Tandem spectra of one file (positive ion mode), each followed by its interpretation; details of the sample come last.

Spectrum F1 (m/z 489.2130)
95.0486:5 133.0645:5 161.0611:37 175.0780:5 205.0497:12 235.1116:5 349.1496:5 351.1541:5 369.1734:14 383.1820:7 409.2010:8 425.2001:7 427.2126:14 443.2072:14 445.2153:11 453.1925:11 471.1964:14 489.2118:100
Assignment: C26H33O9+; most likely C26H32O9 as [M+H]+. No structure assigned. It comes off at 4.3 min.
Peak formulas, by exact mass: 95.0486: C6H7O+; 133.0645: C9H9O+; 161.0611: C10H9O2+; 205.0497: C11H9O4+; 235.1116: C17H15O+; 349.1496: C15H25O9+; 369.1734: C22H25O5+; 409.2010: C25H29O5+ loss of CH4O4; 425.2001: C25H29O6+ loss of CH2O2 + H2O; 427.2126: C25H31O6+ loss of CH2O3; 443.2072: C25H31O7+ loss of CH2O2; 453.1925: C26H29O7+ loss of 2 H2O; 489.2118: precursor

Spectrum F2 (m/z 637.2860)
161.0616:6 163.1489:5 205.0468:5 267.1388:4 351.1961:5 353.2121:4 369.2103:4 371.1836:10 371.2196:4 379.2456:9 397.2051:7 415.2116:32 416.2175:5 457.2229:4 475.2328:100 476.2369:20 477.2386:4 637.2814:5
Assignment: C32H45O13+; most likely C32H44O13 as [M+H]+. No structure assigned. It comes off at 4.3 min.
Peak formulas, by exact mass: 163.1489: C12H19+; 267.1388: C18H19O2+; 351.1961: C23H27O3+; 353.2121: C23H29O3+; 371.1836: C22H27O5+; 415.2116: C24H31O6+; 457.2229: C26H33O7+; 475.2328: C26H35O8+; 637.2814: precursor

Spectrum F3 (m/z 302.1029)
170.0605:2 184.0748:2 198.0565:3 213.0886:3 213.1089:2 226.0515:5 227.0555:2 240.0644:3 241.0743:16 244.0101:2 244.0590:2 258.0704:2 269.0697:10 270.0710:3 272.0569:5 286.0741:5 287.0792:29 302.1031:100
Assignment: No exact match. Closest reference: 2-hydroxy-1,3-dimethoxy-10-methylacridin-9-one, COc1cc2c(c(OC)c1O)c(=O)c1ccccc1n2C ([M+H]+ 286.1074), shifted by +15.9949 (+O). So [M+H]+ of C16H15NO5. The link is tentative. It comes off at 4.3 min.
Peak formulas, by exact mass: 170.0605: C11H8NO+; 184.0748: C12H10NO+; 198.0565: C12H8NO2+; 226.0515: C13H8NO3+ loss of C3H8O2; 240.0644: C14H10NO3+ loss of C2H6O2; 244.0590: C13H10NO4+ loss of C3H6O; 272.0569: C14H10NO5+ loss of C2H6; 286.0741: C15H12NO5+ loss of CH4; 302.1031: precursor

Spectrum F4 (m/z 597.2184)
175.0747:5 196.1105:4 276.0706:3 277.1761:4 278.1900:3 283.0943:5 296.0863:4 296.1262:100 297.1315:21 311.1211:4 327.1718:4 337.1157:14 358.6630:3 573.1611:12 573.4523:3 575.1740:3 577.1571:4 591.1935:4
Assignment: Unassigned. It comes off at 4.4 min.

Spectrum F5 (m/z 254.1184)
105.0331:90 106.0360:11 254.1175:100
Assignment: Composition C16H16NO2+; not identified further. It comes off at 4.5 min.
Peak formulas, by exact mass: 105.0331: C7H5O+; 254.1175: precursor

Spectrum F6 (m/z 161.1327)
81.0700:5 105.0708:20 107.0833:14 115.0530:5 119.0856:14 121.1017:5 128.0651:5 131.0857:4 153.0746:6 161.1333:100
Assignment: Composition C12H17+; not identified further. It comes off at 4.6 min.
Peak formulas, by exact mass: 81.0700: C6H9+ loss of C6H8; 105.0708: C8H9+ loss of C4H8; 119.0856: C9H11+ loss of C3H6; 121.1017: C9H13+ loss of C3H4; 131.0857: C10H11+ loss of C2H6; 161.1333: precursor

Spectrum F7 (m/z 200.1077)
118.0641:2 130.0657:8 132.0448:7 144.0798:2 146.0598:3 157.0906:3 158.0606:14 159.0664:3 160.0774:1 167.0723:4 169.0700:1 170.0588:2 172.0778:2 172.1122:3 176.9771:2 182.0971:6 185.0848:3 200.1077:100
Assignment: C13H14NO+; most likely C13H13NO as [M+H]+. No structure assigned. It comes off at 4.7 min.
Ranked candidates for C13H13NO [M+H]+: 3-(3'-Methyl-2'-butenylidene)-2-indolinone, CC(C)=CC=C1C(=O)Nc2ccccc21 (18%); 2-(3-methylbut-2-enylidene)-1H-indol-3-one, CC(C)=CC=C1Nc2ccccc2C1=O (14%); 7,7-dimethyl-1H-pyrano[2,3-g]indole, CC1(C)C=Cc2c(ccc3cc[nH]c23)O1 (6%); not listed (62%)
Peak formulas, by exact mass: 118.0641: C8H8N+ loss of C5H6O; 130.0657: C9H8N+ loss of C4H6O; 132.0448: C8H6NO+ loss of C5H8; 144.0798: C10H10N+ loss of C3H4O; 146.0598: C9H8NO+ loss of C4H6; 158.0606: C10H8NO+ loss of C3H6; 160.0774: C10H10NO+ loss of C3H4; 172.1122: C12H14N+ loss of CO; 182.0971: C13H12N+ loss of H2O; 200.1077: precursor

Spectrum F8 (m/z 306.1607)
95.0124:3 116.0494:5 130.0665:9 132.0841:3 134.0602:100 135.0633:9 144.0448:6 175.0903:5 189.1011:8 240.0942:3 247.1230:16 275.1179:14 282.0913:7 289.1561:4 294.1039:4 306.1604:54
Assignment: C19H20N3O+; most likely C19H19N3O as [M+H]+. No structure assigned. It comes off at 4.8 min.
Peak formulas, by exact mass: 116.0494: C8H6N+; 130.0665: C9H8N+; 134.0602: C8H8NO+; 144.0448: C9H6NO+; 189.1011: C11H13N2O+; 247.1230: C17H15N2+ loss of C2H5NO; 275.1179: C18H15N2O+ loss of CH5N; 306.1604: precursor

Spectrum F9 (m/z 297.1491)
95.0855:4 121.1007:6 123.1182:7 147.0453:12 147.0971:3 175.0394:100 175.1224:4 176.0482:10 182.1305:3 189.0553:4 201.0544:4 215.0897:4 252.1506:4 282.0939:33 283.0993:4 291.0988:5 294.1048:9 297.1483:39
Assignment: Composition C19H21O3+; not identified further. It comes off at 4.8 min.
Peak formulas, by exact mass: 121.1007: C9H13+; 123.1182: C9H15+; 147.0453: C9H7O2+; 175.0394: C10H7O3+; 189.0553: C11H9O3+; 297.1483: precursor

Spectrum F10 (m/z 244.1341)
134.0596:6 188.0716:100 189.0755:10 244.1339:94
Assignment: C15H18NO2+; most likely C15H17NO2 as [M+H]+. No structure assigned. Likely class: Quinolines and derivatives. It comes off at 4.9 min.
Ranked candidates for C15H17NO2 [M+H]+: Cn1c(=O)c2c(c3ccccc31)OC(C)(C)CC2 (20%); not listed (80%)
Peak formulas, by exact mass: 134.0596: C8H8NO+; 188.0716: C11H10NO2+ loss of C4H8; 244.1339: precursor

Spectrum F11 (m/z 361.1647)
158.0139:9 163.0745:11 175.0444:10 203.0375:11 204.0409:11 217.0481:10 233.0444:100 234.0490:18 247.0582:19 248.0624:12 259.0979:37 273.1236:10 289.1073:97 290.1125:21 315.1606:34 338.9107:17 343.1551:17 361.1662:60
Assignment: C20H25O6+; most likely C20H24O6 as [M+H]+. No structure assigned. It comes off at 5.0 min.
Peak formulas, by exact mass: 163.0745: C10H11O2+; 217.0481: C12H9O4+; 233.0444: C12H9O5+; 259.0979: C15H15O4+; 289.1073: C16H17O5+ loss of C4H8O; 315.1606: C19H23O4+ loss of CH2O2; 343.1551: C20H23O5+ loss of H2O; 361.1662: precursor

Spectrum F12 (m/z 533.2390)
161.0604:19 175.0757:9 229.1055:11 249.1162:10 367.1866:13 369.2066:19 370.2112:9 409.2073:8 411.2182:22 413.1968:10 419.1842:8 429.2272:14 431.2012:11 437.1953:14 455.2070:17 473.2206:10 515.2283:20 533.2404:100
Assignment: Composition C28H37O10+; not identified further. It comes off at 5.0 min.
Peak formulas, by exact mass: 161.0604: C10H9O2+; 175.0757: C11H11O2+; 229.1055: C11H17O5+; 369.2066: C23H29O4+; 411.2182: C25H31O5+; 413.1968: C24H29O6+; 419.1842: C26H27O5+; 429.2272: C25H33O6+; 437.1953: C26H29O6+ loss of C2H8O4; 455.2070: C26H31O7+ loss of C2H6O3; 473.2206: C26H33O8+ loss of C2H4O2; 515.2283: C28H35O9+ loss of H2O; 533.2404: precursor

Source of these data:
Organism or sample type: Citrus sinensis
Acquired on: maXis 4G
Preparation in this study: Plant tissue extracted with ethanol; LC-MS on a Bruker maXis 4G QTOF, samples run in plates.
Genotype: rootstock: Swingle
Material: Roots
Strain: Hamlin
Hlb disease rating: 3
Dataset: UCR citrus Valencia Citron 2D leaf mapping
